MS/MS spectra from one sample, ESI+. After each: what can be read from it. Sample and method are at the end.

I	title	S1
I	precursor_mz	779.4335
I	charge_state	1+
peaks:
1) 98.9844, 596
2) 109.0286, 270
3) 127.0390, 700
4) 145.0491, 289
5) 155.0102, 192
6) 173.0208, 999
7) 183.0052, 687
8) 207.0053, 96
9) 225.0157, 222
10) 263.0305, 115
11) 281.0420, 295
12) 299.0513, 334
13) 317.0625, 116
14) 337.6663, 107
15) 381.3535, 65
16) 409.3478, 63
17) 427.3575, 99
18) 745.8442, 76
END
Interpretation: Unassigned. Eluted at 399 s.

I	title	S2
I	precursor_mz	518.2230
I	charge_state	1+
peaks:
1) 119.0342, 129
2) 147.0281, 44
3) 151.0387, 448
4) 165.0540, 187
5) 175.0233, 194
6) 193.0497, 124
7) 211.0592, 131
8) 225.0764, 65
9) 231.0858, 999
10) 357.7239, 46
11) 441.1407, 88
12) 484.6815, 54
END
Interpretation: Ion C23H36NO12+; neutral C23H32O12, RDBE 8; structure open. Eluted at 377 s.
Assigned peaks: 119.0342: C4H7O4+ | 147.0281: C5H7O5+ | 151.0387: C8H7O3+ | 165.0540: C9H9O3+ | 175.0233: C6H7O6+ | 193.0497: C10H9O4+ | 211.0592: C10H11O5+ | 225.0764: C11H13O5+ | 231.0858: C10H15O6+ | 441.1407: C20H25O11+ (C3H11NO lost)

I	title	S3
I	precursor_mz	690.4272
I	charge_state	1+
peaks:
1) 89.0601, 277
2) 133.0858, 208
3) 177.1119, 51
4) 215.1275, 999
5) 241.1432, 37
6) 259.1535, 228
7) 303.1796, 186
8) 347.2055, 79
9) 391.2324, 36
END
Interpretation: Likely formula C31H60O15 ([M+NH4]+, ion C31H64NO15+). Eluted at 348 s.
Assigned peaks: 89.0601: C4H9O2+ | 133.0858: C6H13O3+ | 177.1119: C8H17O4+ | 215.1275: C11H19O4+ | 259.1535: C13H23O5+ | 303.1796: C15H27O6+ | 347.2055: C17H31O7+
Possible structures for C31H60O15 [M+NH4]+ (probability): O=C(O)CCCCCCCC(=O)OCCOCCOCCOCCOCCOCCOCCOCCOCCOCCOCCO (in silico) (0.20) | none of these (0.80)

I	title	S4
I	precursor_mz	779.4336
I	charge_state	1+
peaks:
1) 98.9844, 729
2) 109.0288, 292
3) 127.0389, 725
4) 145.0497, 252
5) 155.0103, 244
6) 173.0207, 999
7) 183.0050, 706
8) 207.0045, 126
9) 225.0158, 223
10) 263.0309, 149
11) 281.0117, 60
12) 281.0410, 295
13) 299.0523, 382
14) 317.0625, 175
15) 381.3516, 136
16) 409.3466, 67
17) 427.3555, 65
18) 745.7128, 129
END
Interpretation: Unassigned. Eluted at 400 s.

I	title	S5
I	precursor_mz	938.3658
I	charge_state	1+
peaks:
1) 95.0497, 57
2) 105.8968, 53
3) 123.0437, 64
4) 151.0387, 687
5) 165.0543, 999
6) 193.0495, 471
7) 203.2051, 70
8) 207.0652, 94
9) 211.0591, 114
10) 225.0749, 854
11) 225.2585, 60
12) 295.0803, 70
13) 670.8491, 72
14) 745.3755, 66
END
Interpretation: Likely formula C44H56O21 ([M+NH4]+, ion C44H60NO21+). Likely class: Saccharolipids. Eluted at 348 s.
Assigned peaks: 95.0497: C6H7O+ | 123.0437: C7H7O2+ | 151.0387: C8H7O3+ | 165.0543: C9H9O3+ | 193.0495: C10H9O4+ | 207.0652: C11H11O4+ | 225.0749: C11H13O5+ | 225.2585: C16H33+ | 295.0803: C14H15O7+
Possible structures for C44H56O21 [M+NH4]+ (probability): CC=C1C(OC2OC(CO)C(O)C(O)C2O)OC=C(C(=O)OC)C1CC(=O)OCC1OC(Oc2ccc(C3OCC4C(c5ccc(OC)c(OC)c5)OCC34)cc2OC)C(O)C(O)C1O (in silico) (0.22) | none of these (0.78)

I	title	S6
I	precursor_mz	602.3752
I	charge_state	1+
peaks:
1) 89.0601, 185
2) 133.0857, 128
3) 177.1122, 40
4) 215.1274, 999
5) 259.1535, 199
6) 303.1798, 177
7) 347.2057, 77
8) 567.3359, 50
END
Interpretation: Likely formula C27H52O13 ([M+NH4]+, ion C27H56NO13+). Eluted at 345 s.
Assigned peaks: 89.0601: C4H9O2+ | 133.0857: C6H13O3+ | 215.1274: C11H19O4+ | 259.1535: C13H23O5+ | 303.1798: C15H27O6+ | 567.3359: C27H51O12+ (H2O + NH3 lost)
Possible structures for C27H52O13 [M+NH4]+ (probability): O=C(O)CCCCCCCC(=O)OCCOCCOCCOCCOCCOCCOCCOCCOCCO (in silico) (0.15) | O=C(CCCCCCCC(=O)OCCOCCOCCOCCOCCO)OCCOCCOCCOCCO (in silico) (0.07) | none of these (0.78)

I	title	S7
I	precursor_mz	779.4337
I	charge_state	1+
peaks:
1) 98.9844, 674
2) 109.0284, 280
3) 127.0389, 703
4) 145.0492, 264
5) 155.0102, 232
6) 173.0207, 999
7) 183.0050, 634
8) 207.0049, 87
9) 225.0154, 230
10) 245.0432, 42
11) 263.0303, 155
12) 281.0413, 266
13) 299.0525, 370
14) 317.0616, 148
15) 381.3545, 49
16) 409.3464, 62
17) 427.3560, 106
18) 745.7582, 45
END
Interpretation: Unknown. Eluted at 390 s.

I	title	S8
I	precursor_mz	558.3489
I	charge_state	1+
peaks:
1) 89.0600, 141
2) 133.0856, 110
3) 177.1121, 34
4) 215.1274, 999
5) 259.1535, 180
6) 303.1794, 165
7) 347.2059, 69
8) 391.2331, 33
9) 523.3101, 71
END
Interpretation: Likely formula C25H48O12 ([M+NH4]+, ion C25H52NO12+). Eluted at 343 s.
Assigned peaks: 89.0600: C4H9O2+ | 133.0856: C6H13O3+ | 215.1274: C11H19O4+ | 259.1535: C13H23O5+ | 303.1794: C15H27O6+ | 523.3101: C25H47O11+ (H2O + NH3 lost)
Possible structures for C25H48O12 [M+NH4]+ (probability): O=C(O)CCCCCCCC(=O)OCCOCCOCCOCCOCCOCCOCCOCCO (in silico) (0.13) | O=C(CCCCCCCC(=O)OCCOCCOCCOCCO)OCCOCCOCCOCCO (in silico) (0.09) | none of these (0.78)

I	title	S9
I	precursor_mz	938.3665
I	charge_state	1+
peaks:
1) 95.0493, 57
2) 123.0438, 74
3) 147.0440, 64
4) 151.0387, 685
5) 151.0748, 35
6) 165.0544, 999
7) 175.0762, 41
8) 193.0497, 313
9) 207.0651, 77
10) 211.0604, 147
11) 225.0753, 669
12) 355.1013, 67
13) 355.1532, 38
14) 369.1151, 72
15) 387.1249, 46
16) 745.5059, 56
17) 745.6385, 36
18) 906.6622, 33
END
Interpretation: Likely formula C44H56O21 ([M+NH4]+, ion C44H60NO21+). Likely class: Saccharolipids. Eluted at 346 s.
Assigned peaks: 95.0493: C6H7O+ | 123.0438: C7H7O2+ | 147.0440: C9H7O2+ | 151.0387: C8H7O3+ | 165.0544: C9H9O3+ | 175.0762: C11H11O2+ | 193.0497: C10H9O4+ | 207.0651: C11H11O4+ | 211.0604: C10H11O5+ | 225.0753: C11H13O5+ | 355.1013: C16H19O9+ | 387.1249: C24H19O5+
Possible structures for C44H56O21 [M+NH4]+ (probability): CC=C1C(OC2OC(CO)C(O)C(O)C2O)OC=C(C(=O)OC)C1CC(=O)OCC1OC(Oc2ccc(C3OCC4C(c5ccc(OC)c(OC)c5)OCC34)cc2OC)C(O)C(O)C1O (in silico) (0.22) | none of these (0.78)

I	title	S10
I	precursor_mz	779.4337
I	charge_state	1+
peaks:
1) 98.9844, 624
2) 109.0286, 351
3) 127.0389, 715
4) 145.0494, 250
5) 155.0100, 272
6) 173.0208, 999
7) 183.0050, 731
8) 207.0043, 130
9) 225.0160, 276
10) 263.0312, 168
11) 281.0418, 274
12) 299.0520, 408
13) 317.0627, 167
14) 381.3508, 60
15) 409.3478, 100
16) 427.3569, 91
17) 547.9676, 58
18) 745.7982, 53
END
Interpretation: No confident match or formula. Eluted at 396 s.

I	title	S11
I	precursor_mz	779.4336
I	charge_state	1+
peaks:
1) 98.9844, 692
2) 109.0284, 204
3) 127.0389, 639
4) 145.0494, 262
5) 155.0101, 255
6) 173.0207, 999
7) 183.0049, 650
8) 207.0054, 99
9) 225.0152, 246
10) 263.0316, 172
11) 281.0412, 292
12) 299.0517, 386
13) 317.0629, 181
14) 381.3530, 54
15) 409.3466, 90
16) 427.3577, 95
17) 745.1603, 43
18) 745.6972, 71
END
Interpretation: Unassigned. Eluted at 387 s.

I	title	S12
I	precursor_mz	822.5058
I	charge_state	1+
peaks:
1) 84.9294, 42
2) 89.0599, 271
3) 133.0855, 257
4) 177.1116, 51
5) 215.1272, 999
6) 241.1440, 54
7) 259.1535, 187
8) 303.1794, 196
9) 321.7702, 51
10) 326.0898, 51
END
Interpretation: Likely formula C37H72O18 ([M+NH4]+, ion C37H76NO18+). Eluted at 352 s.
Assigned peaks: 89.0599: C4H9O2+ | 133.0855: C6H13O3+ | 177.1116: C8H17O4+ | 215.1272: C11H19O4+ | 241.1440: C13H21O4+ | 259.1535: C13H23O5+ | 303.1794: C15H27O6+
Possible structures for C37H72O18 [M+NH4]+ (probability): O=C(O)CCCCCCCC(=O)OCCOCCOCCOCCOCCOCCOCCOCCOCCOCCOCCOCCOCCOCCO (in silico) (0.17) | none of these (0.83)

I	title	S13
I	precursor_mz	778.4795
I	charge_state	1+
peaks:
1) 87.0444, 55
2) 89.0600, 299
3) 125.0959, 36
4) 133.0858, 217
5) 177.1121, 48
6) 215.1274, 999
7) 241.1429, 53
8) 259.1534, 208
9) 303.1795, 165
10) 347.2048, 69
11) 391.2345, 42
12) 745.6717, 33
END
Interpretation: Likely formula C35H68O17 ([M+NH4]+, ion C35H72NO17+). Eluted at 350 s.
Assigned peaks: 87.0444: C4H7O2+ | 89.0600: C4H9O2+ | 133.0858: C6H13O3+ | 177.1121: C8H17O4+ | 215.1274: C11H19O4+ | 241.1429: C13H21O4+ | 259.1534: C13H23O5+ | 303.1795: C15H27O6+ | 391.2345: C19H35O8+
Possible structures for C35H68O17 [M+NH4]+ (probability): O=C(O)CCCCCCCC(=O)OCCOCCOCCOCCOCCOCCOCCOCCOCCOCCOCCOCCOCCO (in silico) (0.22) | none of these (0.78)

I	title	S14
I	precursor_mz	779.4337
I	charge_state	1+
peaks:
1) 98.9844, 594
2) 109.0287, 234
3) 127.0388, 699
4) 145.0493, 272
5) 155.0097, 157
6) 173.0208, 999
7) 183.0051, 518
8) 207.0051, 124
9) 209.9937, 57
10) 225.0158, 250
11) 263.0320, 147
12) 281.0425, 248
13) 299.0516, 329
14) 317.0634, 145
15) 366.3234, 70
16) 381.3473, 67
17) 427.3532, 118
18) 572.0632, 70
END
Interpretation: No confident match or formula. Eluted at 379 s.

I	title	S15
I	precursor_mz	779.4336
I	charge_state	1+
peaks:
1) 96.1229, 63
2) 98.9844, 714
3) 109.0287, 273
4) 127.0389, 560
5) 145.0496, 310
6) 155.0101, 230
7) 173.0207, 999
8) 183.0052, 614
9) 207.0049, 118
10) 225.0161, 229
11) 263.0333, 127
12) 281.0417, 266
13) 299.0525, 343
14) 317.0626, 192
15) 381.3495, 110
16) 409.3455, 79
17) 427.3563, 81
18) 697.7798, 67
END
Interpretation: No annotation. Eluted at 379 s.

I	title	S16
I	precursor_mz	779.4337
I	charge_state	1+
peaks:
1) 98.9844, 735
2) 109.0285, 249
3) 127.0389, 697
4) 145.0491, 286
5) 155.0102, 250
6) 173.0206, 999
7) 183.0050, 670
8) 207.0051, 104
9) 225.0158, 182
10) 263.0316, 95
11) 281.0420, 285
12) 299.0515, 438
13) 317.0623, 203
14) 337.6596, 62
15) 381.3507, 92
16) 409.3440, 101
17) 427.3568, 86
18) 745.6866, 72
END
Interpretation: No confident match or formula. Eluted at 393 s.

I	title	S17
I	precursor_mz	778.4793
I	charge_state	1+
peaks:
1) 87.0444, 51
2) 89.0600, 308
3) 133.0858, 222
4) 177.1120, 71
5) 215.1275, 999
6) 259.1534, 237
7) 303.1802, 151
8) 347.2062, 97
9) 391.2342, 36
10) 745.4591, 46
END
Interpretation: Likely formula C35H68O17 ([M+NH4]+, ion C35H72NO17+). Eluted at 351 s.
Assigned peaks: 87.0444: C4H7O2+ | 89.0600: C4H9O2+ | 133.0858: C6H13O3+ | 177.1120: C8H17O4+ | 215.1275: C11H19O4+ | 259.1534: C13H23O5+ | 303.1802: C15H27O6+ | 347.2062: C17H31O7+
Possible structures for C35H68O17 [M+NH4]+ (probability): O=C(O)CCCCCCCC(=O)OCCOCCOCCOCCOCCOCCOCCOCCOCCOCCOCCOCCOCCO (in silico) (0.22) | none of these (0.78)

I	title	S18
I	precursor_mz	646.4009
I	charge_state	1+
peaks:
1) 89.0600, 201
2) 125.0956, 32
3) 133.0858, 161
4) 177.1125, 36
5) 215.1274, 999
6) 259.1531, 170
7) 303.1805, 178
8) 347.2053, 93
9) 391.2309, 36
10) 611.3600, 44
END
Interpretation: Likely formula C29H56O14 ([M+NH4]+, ion C29H60NO14+). Eluted at 348 s.
Assigned peaks: 89.0600: C4H9O2+ | 133.0858: C6H13O3+ | 215.1274: C11H19O4+ | 259.1531: C13H23O5+ | 303.1805: C15H27O6+ | 347.2053: C17H31O7+
Possible structures for C29H56O14 [M+NH4]+ (probability): O=C(O)CCCCCCCC(=O)OCCOCCOCCOCCOCCOCCOCCOCCOCCOCCO (in silico) (0.16) | none of these (0.84)

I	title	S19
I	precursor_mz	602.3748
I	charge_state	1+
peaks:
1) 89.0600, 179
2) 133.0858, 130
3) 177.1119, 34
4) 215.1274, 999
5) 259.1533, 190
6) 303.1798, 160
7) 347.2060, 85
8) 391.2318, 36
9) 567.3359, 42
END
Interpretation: Likely formula C27H52O13 ([M+NH4]+, ion C27H56NO13+). Eluted at 345 s.
Assigned peaks: 89.0600: C4H9O2+ | 133.0858: C6H13O3+ | 215.1274: C11H19O4+ | 259.1533: C13H23O5+ | 303.1798: C15H27O6+ | 567.3359: C27H51O12+ (H2O + NH3 lost)
Possible structures for C27H52O13 [M+NH4]+ (probability): O=C(O)CCCCCCCC(=O)OCCOCCOCCOCCOCCOCCOCCOCCOCCO (in silico) (0.15) | O=C(CCCCCCCC(=O)OCCOCCOCCOCCOCCO)OCCOCCOCCOCCO (in silico) (0.07) | none of these (0.78)

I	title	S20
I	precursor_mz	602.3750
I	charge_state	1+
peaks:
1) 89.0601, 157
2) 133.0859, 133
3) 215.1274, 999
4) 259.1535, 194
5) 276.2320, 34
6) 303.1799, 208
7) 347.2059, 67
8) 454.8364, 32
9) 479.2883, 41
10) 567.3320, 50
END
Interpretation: Likely formula C27H52O13 ([M+NH4]+, ion C27H56NO13+). Eluted at 346 s.
Assigned peaks: 89.0601: C4H9O2+ | 133.0859: C6H13O3+ | 215.1274: C11H19O4+ | 259.1535: C13H23O5+ | 303.1799: C15H27O6+
Possible structures for C27H52O13 [M+NH4]+ (probability): O=C(O)CCCCCCCC(=O)OCCOCCOCCOCCOCCOCCOCCOCCOCCO (in silico) (0.15) | O=C(CCCCCCCC(=O)OCCOCCOCCOCCOCCO)OCCOCCOCCOCCO (in silico) (0.07) | none of these (0.78)

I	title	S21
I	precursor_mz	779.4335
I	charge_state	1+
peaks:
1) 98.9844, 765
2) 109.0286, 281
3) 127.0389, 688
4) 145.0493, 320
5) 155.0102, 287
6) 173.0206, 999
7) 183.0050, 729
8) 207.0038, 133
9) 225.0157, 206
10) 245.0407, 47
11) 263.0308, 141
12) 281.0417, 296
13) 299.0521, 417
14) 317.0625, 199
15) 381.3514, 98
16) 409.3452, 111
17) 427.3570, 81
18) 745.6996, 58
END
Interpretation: Not annotated. Eluted at 388 s.

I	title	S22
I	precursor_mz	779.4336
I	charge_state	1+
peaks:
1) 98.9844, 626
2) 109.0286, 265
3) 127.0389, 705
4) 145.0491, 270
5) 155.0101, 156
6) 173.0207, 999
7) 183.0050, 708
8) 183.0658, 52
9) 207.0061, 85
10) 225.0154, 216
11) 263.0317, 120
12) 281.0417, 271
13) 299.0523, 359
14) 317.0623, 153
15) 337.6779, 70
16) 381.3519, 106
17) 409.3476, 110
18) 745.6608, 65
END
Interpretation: No confident match or formula. Eluted at 397 s.

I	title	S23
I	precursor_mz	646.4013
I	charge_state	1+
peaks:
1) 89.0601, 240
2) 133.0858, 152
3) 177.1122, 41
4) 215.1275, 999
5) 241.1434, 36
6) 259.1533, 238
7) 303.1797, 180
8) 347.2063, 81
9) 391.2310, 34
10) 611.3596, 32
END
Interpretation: Likely formula C29H56O14 ([M+NH4]+, ion C29H60NO14+). Eluted at 345 s.
Assigned peaks: 89.0601: C4H9O2+ | 133.0858: C6H13O3+ | 177.1122: C8H17O4+ | 215.1275: C11H19O4+ | 259.1533: C13H23O5+ | 303.1797: C15H27O6+ | 347.2063: C17H31O7+
Possible structures for C29H56O14 [M+NH4]+ (probability): O=C(O)CCCCCCCC(=O)OCCOCCOCCOCCOCCOCCOCCOCCOCCOCCO (in silico) (0.16) | none of these (0.84)

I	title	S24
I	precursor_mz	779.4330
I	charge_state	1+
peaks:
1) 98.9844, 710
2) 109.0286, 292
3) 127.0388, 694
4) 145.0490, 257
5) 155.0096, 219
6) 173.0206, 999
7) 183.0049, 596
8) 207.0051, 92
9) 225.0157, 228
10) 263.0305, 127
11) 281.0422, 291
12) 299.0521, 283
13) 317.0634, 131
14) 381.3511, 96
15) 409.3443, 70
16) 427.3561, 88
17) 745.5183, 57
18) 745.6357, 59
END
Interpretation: Unknown. Eluted at 386 s.

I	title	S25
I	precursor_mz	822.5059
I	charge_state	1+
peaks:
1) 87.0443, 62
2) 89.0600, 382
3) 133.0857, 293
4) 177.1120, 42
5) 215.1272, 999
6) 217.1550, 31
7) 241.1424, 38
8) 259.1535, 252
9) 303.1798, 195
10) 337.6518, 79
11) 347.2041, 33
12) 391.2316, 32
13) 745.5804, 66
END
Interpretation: Likely formula C37H72O18 ([M+NH4]+, ion C37H76NO18+). Eluted at 351 s.
Assigned peaks: 87.0443: C4H7O2+ | 89.0600: C4H9O2+ | 133.0857: C6H13O3+ | 177.1120: C8H17O4+ | 215.1272: C11H19O4+ | 259.1535: C13H23O5+ | 303.1798: C15H27O6+
Possible structures for C37H72O18 [M+NH4]+ (probability): O=C(O)CCCCCCCC(=O)OCCOCCOCCOCCOCCOCCOCCOCCOCCOCCOCCOCCOCCOCCO (in silico) (0.17) | none of these (0.83)

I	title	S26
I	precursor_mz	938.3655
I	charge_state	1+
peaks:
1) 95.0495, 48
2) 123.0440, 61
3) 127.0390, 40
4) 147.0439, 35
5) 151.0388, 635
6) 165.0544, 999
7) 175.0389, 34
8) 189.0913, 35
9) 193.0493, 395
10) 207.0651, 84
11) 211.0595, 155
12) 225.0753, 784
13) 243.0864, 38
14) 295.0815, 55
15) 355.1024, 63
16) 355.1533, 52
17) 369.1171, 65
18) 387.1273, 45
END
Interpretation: Likely formula C44H56O21 ([M+NH4]+, ion C44H60NO21+). Likely class: Saccharolipids. Eluted at 347 s.
Assigned peaks: 95.0495: C6H7O+ | 123.0440: C7H7O2+ | 127.0390: C6H7O3+ | 151.0388: C8H7O3+ | 165.0544: C9H9O3+ | 193.0493: C10H9O4+ | 207.0651: C11H11O4+ | 211.0595: C10H11O5+ | 225.0753: C11H13O5+ | 295.0815: C14H15O7+ | 355.1024: C16H19O9+ | 355.1533: C21H23O5+ | 369.1171: C17H21O9+ | 387.1273: C17H23O10+
Possible structures for C44H56O21 [M+NH4]+ (probability): CC=C1C(OC2OC(CO)C(O)C(O)C2O)OC=C(C(=O)OC)C1CC(=O)OCC1OC(Oc2ccc(C3OCC4C(c5ccc(OC)c(OC)c5)OCC34)cc2OC)C(O)C(O)C1O (in silico) (0.22) | none of these (0.78)

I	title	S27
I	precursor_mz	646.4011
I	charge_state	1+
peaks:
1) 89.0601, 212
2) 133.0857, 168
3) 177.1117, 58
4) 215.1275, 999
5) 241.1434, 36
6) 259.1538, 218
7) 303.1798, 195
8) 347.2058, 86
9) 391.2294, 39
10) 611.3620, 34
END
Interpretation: Likely formula C29H56O14 ([M+NH4]+, ion C29H60NO14+). Eluted at 347 s.
Assigned peaks: 89.0601: C4H9O2+ | 133.0857: C6H13O3+ | 177.1117: C8H17O4+ | 215.1275: C11H19O4+ | 259.1538: C13H23O5+ | 303.1798: C15H27O6+ | 347.2058: C17H31O7+
Possible structures for C29H56O14 [M+NH4]+ (probability): O=C(O)CCCCCCCC(=O)OCCOCCOCCOCCOCCOCCOCCOCCOCCOCCO (in silico) (0.16) | none of these (0.84)

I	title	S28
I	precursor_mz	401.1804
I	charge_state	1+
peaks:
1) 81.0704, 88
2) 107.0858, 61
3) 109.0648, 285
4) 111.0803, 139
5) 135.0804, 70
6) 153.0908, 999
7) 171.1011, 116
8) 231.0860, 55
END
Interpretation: Tentative composition C19H29O9+. Eluted at 380 s.
Assigned peaks: 81.0704: C6H9+ | 107.0858: C8H11+ | 109.0648: C7H9O+ | 111.0803: C7H11O+ | 135.0804: C9H11O+ | 153.0908: C9H13O2+ | 171.1011: C9H15O3+ | 231.0860: C10H15O6+

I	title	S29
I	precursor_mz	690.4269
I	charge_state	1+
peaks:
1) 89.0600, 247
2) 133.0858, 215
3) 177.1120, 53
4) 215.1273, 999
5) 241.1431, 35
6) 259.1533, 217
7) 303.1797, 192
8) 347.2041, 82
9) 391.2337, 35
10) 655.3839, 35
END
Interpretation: Likely formula C31H60O15 ([M+NH4]+, ion C31H64NO15+). Eluted at 349 s.
Assigned peaks: 89.0600: C4H9O2+ | 133.0858: C6H13O3+ | 177.1120: C8H17O4+ | 215.1273: C11H19O4+ | 259.1533: C13H23O5+ | 303.1797: C15H27O6+
Possible structures for C31H60O15 [M+NH4]+ (probability): O=C(O)CCCCCCCC(=O)OCCOCCOCCOCCOCCOCCOCCOCCOCCOCCOCCO (in silico) (0.20) | none of these (0.80)

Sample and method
Organism or sample type: Osmanthus fragrans
MS platform: Orbitrap Fusion
This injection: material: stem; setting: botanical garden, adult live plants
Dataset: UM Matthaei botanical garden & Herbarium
